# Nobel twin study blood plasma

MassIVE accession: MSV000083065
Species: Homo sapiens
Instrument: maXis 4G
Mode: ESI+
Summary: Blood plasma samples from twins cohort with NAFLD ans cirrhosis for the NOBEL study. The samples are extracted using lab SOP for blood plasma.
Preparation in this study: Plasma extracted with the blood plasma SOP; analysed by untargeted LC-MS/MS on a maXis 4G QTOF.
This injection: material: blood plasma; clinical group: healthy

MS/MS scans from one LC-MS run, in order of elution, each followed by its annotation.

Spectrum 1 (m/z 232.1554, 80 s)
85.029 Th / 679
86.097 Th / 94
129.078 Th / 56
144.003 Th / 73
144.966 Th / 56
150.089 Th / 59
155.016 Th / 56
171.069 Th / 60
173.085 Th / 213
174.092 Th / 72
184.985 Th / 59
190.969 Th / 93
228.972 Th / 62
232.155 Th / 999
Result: Composition C11H22NO4+; not identified further.
Peak formulas, by exact mass: 85.029 C4H5O2+; 86.097 C5H12N+; 232.155 C11H22NO4+ (precursor)

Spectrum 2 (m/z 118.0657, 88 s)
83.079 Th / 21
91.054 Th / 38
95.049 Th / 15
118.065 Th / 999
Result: Composition C8H8N+; not identified further. May be an in-source fragment.
Peak formulas, by exact mass: 91.054 C7H7+ (loss of HCN); 118.065 C8H8N+ (precursor)

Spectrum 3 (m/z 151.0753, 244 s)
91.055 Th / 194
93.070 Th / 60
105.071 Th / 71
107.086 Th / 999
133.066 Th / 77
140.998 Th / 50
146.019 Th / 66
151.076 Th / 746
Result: Composition C9H11O2+; not identified further.
Peak formulas, by exact mass: 91.055 C7H7+ (loss of C2H4O2); 93.070 C7H9+ (loss of C2H2O2); 105.071 C8H9+ (loss of CH2O2); 107.086 C8H11+ (loss of CO2); 133.066 C9H9O+ (loss of H2O); 151.076 C9H11O2+ (precursor)

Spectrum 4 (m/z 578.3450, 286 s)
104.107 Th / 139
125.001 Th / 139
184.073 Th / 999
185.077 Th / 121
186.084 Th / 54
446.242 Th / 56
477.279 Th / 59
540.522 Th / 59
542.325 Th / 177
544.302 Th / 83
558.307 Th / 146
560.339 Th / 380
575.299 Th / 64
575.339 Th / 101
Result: Composition C28H53NO9P+; not identified further.
Peak formulas, by exact mass: 104.107 C5H14NO+; 125.001 C2H6O4P+; 184.073 C5H15NO4P+; 477.279 C27H42O5P+; 542.325 C28H49NO7P+ (loss of 2 H2O); 560.339 C28H51NO8P+ (loss of H2O)

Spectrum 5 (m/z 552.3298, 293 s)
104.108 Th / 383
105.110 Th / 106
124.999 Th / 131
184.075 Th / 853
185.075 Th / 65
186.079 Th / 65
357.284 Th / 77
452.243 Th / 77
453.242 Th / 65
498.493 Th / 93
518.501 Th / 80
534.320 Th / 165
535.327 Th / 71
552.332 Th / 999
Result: Composition C26H51NO9P+; not identified further.
Peak formulas, by exact mass: 104.108 C5H14NO+; 184.075 C5H15NO4P+; 452.243 C20H39NO8P+; 453.242 C24H38O6P+ (loss of C2H13NO3); 534.320 C26H49NO8P+ (loss of H2O); 552.332 C26H51NO9P+ (precursor)
